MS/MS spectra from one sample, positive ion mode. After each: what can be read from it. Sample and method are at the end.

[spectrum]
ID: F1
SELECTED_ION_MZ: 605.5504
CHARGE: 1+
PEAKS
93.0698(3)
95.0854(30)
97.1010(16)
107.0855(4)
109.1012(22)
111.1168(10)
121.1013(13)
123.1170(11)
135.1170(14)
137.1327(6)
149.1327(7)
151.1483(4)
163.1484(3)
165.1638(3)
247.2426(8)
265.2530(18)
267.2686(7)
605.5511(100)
C39H73O4+; most likely C39H74O5 as [M+H-H2O]+. No structure assigned. Class: Glycerolipids. Estimated probability 0.95. tR 18.6 min.

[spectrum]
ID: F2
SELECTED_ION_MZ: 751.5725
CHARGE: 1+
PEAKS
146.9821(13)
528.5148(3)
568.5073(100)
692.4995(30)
Lipid SM 36:2;O2 (C41H81N2O6P, [M+Na]+); chains and positions are not fixed. Estimated probability 1.00. tR 18.7 min.

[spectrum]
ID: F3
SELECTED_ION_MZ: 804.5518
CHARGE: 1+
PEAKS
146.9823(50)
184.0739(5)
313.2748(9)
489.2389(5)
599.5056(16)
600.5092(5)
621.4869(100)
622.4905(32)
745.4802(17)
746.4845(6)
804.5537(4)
C44H80NNaO8P+; most likely C44H80NO8P as [M+Na]+. No structure assigned. Estimated probability 0.94. tR 18.7 min.

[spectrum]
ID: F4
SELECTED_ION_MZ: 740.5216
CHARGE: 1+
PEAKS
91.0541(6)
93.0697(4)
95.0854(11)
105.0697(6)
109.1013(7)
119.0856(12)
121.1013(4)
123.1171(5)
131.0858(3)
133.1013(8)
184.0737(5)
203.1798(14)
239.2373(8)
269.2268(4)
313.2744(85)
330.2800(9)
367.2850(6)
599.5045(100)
Level 3: PE 36:4 | C41H74NO8P | [M+H]+. tR 19.3 min.

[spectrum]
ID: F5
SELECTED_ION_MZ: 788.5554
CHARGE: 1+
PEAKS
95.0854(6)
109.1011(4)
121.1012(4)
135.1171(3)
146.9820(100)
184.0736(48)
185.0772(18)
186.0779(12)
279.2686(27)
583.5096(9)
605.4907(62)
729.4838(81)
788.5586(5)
Lipid PC O-36:5 (C44H80NO7P, [M+Na]+); chains and positions are not fixed. Estimated probability 0.91. tR 19.8 min.

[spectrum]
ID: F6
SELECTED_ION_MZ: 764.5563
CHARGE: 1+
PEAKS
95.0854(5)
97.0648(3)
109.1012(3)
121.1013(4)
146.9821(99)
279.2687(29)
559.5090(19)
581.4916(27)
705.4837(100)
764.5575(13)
C42H80NNaO7P+; most likely C42H80NO7P as [M+Na]+. No structure assigned. Estimated probability 0.98. tR 20.0 min.

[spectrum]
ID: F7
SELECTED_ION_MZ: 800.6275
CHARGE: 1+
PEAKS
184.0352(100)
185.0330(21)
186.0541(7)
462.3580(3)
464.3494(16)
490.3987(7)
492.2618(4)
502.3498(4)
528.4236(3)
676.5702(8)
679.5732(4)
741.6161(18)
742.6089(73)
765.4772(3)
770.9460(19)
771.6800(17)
Unknown. tR 20.1 min.

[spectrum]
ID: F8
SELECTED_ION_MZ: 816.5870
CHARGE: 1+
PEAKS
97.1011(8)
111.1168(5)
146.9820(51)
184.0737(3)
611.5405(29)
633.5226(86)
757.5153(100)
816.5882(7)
C46H84NNaO7P+; most likely C46H84NO7P as [M+Na]+. No structure assigned. Class: Glycerophospholipids. Estimated probability 0.95. tR 20.2 min.

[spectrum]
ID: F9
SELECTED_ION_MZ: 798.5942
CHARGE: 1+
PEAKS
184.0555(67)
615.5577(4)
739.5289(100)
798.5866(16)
Not annotated. tR 20.6 min.

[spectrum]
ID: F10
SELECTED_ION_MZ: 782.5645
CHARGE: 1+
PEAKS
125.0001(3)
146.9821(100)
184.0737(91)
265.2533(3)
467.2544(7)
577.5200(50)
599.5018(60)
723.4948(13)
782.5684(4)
Composition C42H82NNaO8P+; not identified further. Class: Glycerophospholipids. Estimated probability 0.97. tR 20.6 min.

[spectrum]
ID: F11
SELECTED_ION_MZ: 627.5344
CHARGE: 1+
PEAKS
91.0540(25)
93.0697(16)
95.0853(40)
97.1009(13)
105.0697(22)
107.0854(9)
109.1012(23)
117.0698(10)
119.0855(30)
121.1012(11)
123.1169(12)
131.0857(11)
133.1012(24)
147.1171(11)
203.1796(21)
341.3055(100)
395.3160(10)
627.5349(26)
C41H71O4+; most likely C41H72O5 as [M+H-H2O]+. No structure assigned. Class: Glycerolipids. Estimated probability 0.95. tR 21.1 min.

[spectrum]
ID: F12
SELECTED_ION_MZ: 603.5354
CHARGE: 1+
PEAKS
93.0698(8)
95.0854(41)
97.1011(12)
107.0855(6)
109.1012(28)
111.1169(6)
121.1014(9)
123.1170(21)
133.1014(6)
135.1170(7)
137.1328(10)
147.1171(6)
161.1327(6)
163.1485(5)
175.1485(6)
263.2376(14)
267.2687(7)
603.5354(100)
C39H71O4+; most likely C39H72O5 as [M+H-H2O]+. No structure assigned. Class: Glycerolipids. Estimated probability 0.92. tR 21.3 min.

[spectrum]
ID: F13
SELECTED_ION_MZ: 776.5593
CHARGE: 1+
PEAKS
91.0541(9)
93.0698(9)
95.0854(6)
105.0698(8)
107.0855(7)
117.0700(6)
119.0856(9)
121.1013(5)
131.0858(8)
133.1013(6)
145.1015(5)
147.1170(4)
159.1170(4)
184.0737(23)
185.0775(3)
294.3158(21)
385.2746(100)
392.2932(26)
Composition C45H79NO7P+; not identified further. Estimated probability 1.00. tR 21.6 min.

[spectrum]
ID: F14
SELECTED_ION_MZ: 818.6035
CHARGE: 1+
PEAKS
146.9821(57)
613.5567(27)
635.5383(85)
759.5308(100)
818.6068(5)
C46H86NNaO7P+; most likely C46H86NO7P as [M+Na]+. No structure assigned. Class: Glycerophospholipids. Estimated probability 0.99. tR 21.8 min.

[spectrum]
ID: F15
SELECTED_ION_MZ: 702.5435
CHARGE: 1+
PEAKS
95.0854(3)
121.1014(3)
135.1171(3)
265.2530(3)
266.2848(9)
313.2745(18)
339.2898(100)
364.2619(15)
C39H77NO7P+; most likely C39H76NO7P as [M+H]+. No structure assigned. Estimated probability 0.99. tR 21.8 min.

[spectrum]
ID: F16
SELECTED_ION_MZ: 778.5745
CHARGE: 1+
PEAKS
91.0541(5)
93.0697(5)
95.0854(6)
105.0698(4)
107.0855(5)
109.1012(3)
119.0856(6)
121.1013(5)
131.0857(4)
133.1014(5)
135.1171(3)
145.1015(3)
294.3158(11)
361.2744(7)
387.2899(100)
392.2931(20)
Composition C45H81NO7P+; not identified further. Class: Glycerophospholipids. Estimated probability 1.00. tR 22.0 min.

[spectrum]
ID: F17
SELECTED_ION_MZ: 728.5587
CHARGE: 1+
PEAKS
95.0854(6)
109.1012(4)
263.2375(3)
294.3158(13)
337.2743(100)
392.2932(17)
Composition C41H79NO7P+; not identified further. Class: Glycerophospholipids. Estimated probability 1.00. tR 22.1 min.

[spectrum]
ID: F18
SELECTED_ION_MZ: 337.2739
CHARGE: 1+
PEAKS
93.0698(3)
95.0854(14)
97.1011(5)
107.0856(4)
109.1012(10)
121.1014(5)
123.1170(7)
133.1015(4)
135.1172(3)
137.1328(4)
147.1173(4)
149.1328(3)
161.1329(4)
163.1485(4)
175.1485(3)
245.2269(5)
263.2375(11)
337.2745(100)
Composition C21H37O3+; not identified further. Estimated probability 1.00. tR 22.6 min.

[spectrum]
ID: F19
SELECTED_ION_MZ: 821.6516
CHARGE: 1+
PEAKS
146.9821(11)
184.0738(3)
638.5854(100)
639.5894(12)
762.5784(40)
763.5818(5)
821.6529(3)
C46H91N2NaO6P+; most likely C46H91N2O6P as [M+Na]+. No structure assigned. Class: Sphingolipids. Estimated probability 0.99. tR 22.7 min.

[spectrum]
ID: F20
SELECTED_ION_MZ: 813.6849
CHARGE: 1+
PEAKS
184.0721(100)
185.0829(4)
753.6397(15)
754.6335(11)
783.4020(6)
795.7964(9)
SM 42:2;O2, C47H93N2O6P, [M+H]+; sphingomyelin by its class-specific fragments. tR 22.7 min.

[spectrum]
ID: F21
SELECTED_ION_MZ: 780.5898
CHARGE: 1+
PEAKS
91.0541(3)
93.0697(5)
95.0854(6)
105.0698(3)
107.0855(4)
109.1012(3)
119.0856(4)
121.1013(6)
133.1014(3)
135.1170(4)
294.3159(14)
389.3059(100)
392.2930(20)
Composition C45H83NO7P+; not identified further. Class: Glycerophospholipids. Estimated probability 1.00. tR 22.8 min.

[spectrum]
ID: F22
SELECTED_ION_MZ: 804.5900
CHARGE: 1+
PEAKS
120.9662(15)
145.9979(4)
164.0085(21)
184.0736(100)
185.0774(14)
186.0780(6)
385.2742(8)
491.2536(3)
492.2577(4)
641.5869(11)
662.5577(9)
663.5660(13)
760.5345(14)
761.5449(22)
Composition C47H83NO7P+; not identified further. Estimated probability 0.98. tR 22.9 min.

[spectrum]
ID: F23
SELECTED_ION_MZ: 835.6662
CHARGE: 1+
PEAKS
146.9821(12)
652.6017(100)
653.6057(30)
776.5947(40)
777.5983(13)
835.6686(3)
C47H93N2NaO6P+; most likely C47H93N2O6P as [M+Na]+. No structure assigned. Estimated probability 0.95. tR 23.2 min.

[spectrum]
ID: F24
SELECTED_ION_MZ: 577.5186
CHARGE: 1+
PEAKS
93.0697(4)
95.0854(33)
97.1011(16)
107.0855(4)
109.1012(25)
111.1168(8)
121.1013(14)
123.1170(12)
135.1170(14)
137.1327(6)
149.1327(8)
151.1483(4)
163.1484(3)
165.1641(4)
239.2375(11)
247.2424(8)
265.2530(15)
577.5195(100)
Composition C37H69O4+; not identified further. Class: Glycerolipids. Estimated probability 1.00. tR 23.3 min.

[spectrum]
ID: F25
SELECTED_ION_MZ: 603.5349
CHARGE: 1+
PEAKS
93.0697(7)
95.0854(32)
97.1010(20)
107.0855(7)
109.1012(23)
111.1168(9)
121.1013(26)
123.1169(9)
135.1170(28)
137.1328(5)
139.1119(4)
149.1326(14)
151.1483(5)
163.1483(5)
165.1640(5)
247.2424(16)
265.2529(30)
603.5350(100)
Composition C39H71O4+; not identified further. Class: Glycerolipids. Estimated probability 1.00. tR 23.4 min.

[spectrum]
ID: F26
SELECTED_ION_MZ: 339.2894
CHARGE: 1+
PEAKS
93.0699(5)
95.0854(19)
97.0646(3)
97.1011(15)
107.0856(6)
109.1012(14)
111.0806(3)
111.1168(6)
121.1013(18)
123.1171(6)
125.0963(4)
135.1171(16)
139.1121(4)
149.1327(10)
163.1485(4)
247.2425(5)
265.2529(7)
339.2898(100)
Composition C21H39O3+; not identified further. Estimated probability 1.00. tR 23.5 min.

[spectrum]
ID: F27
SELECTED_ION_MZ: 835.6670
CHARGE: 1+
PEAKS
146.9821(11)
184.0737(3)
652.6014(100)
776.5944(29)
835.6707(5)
Lipid SM 42:2;O2 (C47H93N2O6P, [M+Na]+); chains and positions are not fixed. Estimated probability 0.94. tR 23.6 min.

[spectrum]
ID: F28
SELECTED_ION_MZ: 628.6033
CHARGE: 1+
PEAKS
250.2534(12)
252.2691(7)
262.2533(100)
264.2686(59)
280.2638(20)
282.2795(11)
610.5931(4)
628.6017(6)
Level 3: Cer 42:3;O2 | C42H79NO3 | [M+H-H2O]+. tR 23.7 min.

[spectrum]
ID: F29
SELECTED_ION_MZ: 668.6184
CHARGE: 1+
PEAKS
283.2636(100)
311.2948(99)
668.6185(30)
Tentative composition C41H82NO5+. tR 23.8 min.

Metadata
Source: Homo sapiens
Mass spectrometer: LTQ Velos ETD
Clinical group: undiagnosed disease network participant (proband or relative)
Material: blood plasma
Method: LC-MS/MS lipidomics positive mode
Data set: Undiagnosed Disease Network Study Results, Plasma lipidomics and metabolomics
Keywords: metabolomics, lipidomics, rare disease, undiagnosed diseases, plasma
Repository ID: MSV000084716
